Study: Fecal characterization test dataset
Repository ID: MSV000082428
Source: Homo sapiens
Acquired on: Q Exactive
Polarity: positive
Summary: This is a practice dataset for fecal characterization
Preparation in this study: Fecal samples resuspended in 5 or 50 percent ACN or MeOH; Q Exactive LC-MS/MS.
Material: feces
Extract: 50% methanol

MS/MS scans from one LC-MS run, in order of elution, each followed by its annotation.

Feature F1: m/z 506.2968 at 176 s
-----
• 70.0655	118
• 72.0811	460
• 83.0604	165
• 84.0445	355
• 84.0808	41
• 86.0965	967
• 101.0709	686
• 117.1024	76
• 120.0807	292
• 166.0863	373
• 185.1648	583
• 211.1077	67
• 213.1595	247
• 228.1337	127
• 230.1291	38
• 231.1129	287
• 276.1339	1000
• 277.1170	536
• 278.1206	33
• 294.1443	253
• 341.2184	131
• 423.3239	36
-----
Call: Ion C25H40N5O6+, likely [M+H]+ of C25H39N5O6; structure open. Class: Polypeptides.
Fragment ions: 341.2184 C16H29N4O4+ | 294.1443 C14H20N3O4+ | 277.1170 C12H15N5O3+• | 276.1339 C14H18N3O3+ | 231.1129 C13H15N2O2+ | 228.1337 C10H18N3O3+ | 213.1595 C11H21N2O2+ | 211.1077 C10H15N2O3+ | 185.1648 C10H21N2O+ | 166.0863 C9H12NO2+ | 120.0807 C8H10N+ | 117.1024 C5H13N2O+ | 101.0709 C4H9N2O+ | 86.0965 C5H12N+ | 84.0808 C5H10N+ | 84.0445 C4H6NO+ | 83.0604 C4H7N2+ | 72.0811 C4H10N+ | 70.0655 C4H8N+
Structure candidates for C25H39N5O6 [M+H]+, most likely first: CCC(C)C(N)C(=O)NC(C(=O)NC(CCC(N)=O)C(=O)NC(Cc1ccccc1)C(=O)O)C(C)C (in silico): 20% | something else: 80%

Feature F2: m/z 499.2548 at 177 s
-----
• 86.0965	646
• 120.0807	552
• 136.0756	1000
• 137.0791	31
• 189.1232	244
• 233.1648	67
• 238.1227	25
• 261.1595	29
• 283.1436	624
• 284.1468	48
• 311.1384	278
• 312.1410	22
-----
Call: Ion C26H35N4O6+, likely [M+H]+ of C26H34N4O6; structure open. Class: Polypeptides.
Fragment ions: 311.1384 C18H19N2O3+ | 283.1436 C17H19N2O2+ | 233.1648 C14H21N2O+ | 189.1232 C8H17N2O3+ | 136.0756 C8H10NO+ | 120.0807 C8H10N+ | 86.0965 C5H12N+
Structure candidates for C26H34N4O6 [M+H]+, most likely first: CCC(C)C(NC(=O)C(Cc1ccccc1)NC(=O)C(N)Cc1ccc(O)cc1)C(=O)NCC(=O)O (in silico): 15% | something else: 85%

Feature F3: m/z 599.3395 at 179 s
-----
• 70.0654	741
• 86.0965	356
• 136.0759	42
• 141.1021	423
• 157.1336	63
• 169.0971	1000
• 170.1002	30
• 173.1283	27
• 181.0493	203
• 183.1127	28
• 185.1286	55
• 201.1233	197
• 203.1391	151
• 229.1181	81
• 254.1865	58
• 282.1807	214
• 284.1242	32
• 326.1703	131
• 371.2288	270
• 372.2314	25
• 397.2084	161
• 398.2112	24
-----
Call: Ion C27H47N6O9+, likely [M+H]+ of C27H46N6O9; structure open. Class: Polypeptides.
Fragment ions: 397.2084 C18H29N4O6+ | 326.1703 C15H24N3O5+ | 282.1807 C14H24N3O3+ | 254.1865 C13H24N3O2+ | 229.1181 C10H17N2O4+ | 203.1391 C9H19N2O3+ | 201.1233 C9H17N2O3+ | 185.1286 C9H17N2O2+ | 181.0493 C9H9O4+ | 169.0971 C8H13N2O2+ | 157.1336 C8H17N2O+ | 141.1021 C7H13N2O+ | 136.0759 C8H10NO+ | 86.0965 C5H12N+ | 70.0654 C4H8N+

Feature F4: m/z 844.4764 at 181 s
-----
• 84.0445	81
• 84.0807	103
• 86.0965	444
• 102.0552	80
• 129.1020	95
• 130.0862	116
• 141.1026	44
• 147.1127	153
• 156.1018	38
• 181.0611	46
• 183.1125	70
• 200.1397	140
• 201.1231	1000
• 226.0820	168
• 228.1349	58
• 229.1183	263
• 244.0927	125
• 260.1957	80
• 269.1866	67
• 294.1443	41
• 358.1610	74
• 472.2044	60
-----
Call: Ion C37H66N9O13+, likely [M+H]+ of C37H65N9O13; structure open.
Fragment ions: 472.2044 C19H30N5O9+ | 294.1443 C14H20N3O4+ | 269.1866 C14H25N2O3+ | 244.0927 C9H14N3O5+ | 229.1183 C10H17N2O4+ | 228.1349 C10H18N3O3+ | 226.0820 C9H12N3O4+ | 201.1231 C9H17N2O3+ | 200.1397 C9H18N3O2+ | 183.1125 C9H15N2O2+ | 181.0611 C8H9N2O3+ | 147.1127 C6H15N2O2+ | 141.1026 C7H13N2O+ | 130.0862 C6H12NO2+ | 129.1020 C6H13N2O+ | 102.0552 C4H8NO2+ | 86.0965 C5H12N+ | 84.0807 C5H10N+ | 84.0445 C4H6NO+

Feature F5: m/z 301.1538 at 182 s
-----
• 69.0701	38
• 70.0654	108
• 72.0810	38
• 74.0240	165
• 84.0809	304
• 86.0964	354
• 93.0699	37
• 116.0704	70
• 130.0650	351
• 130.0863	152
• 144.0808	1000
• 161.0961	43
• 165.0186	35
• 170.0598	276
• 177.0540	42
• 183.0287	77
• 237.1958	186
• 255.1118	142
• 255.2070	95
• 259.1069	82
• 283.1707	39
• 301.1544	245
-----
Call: The ion is C17H21N2O3+.
Fragment ions: 301.1544 C17H21N2O3+ precursor | 259.1069 C14H15N2O3+ (C3H6 lost) | 255.1118 C15H15N2O2+ (C2H6O lost) | 177.0540 C10H9O3+ | 170.0598 C11H8NO+ | 161.0961 C11H13O+ | 144.0808 C10H10N+ | 130.0863 C6H12NO2+ | 130.0650 C9H8N+ | 116.0704 C5H10NO2+ | 86.0964 C5H12N+ | 84.0809 C5H10N+ | 74.0240 C2H4NO2+ | 70.0654 C4H8N+

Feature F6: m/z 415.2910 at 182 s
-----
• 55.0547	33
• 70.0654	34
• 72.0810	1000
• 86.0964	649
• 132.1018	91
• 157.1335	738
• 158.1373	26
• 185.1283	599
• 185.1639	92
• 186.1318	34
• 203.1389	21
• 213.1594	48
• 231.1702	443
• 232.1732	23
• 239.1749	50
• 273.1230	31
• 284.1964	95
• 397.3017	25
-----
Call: Ion C20H39N4O5+, likely [M+H]+ of C20H38N4O5; structure open. Class: Polypeptides.
Fragment ions: 284.1964 C14H26N3O3+ | 239.1749 C13H23N2O2+ | 231.1702 C11H23N2O3+ | 213.1594 C11H21N2O2+ | 185.1639 C10H21N2O+ | 185.1283 C9H17N2O2+ | 157.1335 C8H17N2O+ | 132.1018 C6H14NO2+ | 86.0964 C5H12N+ | 72.0810 C4H10N+
Structure candidates for C20H38N4O5 [M+H]+, most likely first: CCC(C)C(NC(=O)C(NC(=O)C(NC(=O)C(C)N)C(C)CC)C(C)C)C(=O)O (in silico): 7% | CCC(C)C(NC(=O)C(C)N)C(=O)NC(C(=O)NC(CC(C)C)C(=O)O)C(C)C (in silico): 3% | something else: 90%

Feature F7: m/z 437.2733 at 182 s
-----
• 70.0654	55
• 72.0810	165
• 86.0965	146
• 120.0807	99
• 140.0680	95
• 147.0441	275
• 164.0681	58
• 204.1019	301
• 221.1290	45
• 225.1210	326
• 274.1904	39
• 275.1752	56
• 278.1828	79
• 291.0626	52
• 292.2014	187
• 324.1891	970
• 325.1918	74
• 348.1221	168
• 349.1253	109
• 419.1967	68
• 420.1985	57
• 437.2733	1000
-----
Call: Ion C20H38N4NaO5+, likely [M+Na]+ of C20H38N4O5; structure open. Class: Polypeptides. This ion alone may not settle the call.
Fragment ions: 437.2733 C20H38N4NaO5+ precursor | 324.1891 C14H27N3NaO4+ | 292.2014 C16H26N3O2+ | 278.1828 C13H25N3NaO2+ | 225.1210 C9H18N2NaO3+ | 221.1290 C12H17N2O2+ | 204.1019 C12H14NO2+ | 164.0681 C7H11NNaO2+ | 147.0441 C9H7O2+ | 140.0680 C5H11NNaO2+ | 120.0807 C8H10N+ | 86.0965 C5H12N+ | 72.0810 C4H10N+ | 70.0654 C4H8N+

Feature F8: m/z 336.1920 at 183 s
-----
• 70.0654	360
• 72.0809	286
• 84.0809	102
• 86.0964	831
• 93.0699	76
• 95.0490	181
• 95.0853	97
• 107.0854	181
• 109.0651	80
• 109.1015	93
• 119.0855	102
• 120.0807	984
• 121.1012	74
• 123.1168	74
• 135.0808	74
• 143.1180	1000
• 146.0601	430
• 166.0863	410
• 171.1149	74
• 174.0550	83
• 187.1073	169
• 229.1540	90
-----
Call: Ion C17H26N3O4+, likely [M+H]+ of C17H25N3O4; structure open.
Fragment ions: 229.1540 C11H21N2O3+ | 187.1073 C8H15N2O3+ | 174.0550 C10H8NO2+ | 166.0863 C9H12NO2+ | 146.0601 C9H8NO+ | 143.1180 C7H15N2O+ | 135.0808 C9H11O+ | 123.1168 C9H15+ | 121.1012 C9H13+ | 120.0807 C8H10N+ | 119.0855 C9H11+ | 109.1015 C8H13+ | 109.0651 C7H9O+ | 107.0854 C8H11+ | 95.0853 C7H11+ | 95.0490 C6H7O+ | 93.0699 C7H9+ | 86.0964 C5H12N+ | 84.0809 C5H10N+ | 72.0809 C4H10N+ | 70.0654 C4H8N+
Structure candidates for C17H25N3O4 [M+H]+, most likely first: Gly-Ile-Phe, CCC(C)C(NC(=O)CN)C(=O)NC(Cc1ccccc1)C(=O)O: 23% | Gly-Leu-Phe, CC(C)CC(NC(=O)CN)C(=O)NC(Cc1ccccc1)C(=O)O: 13% | something else: 64%
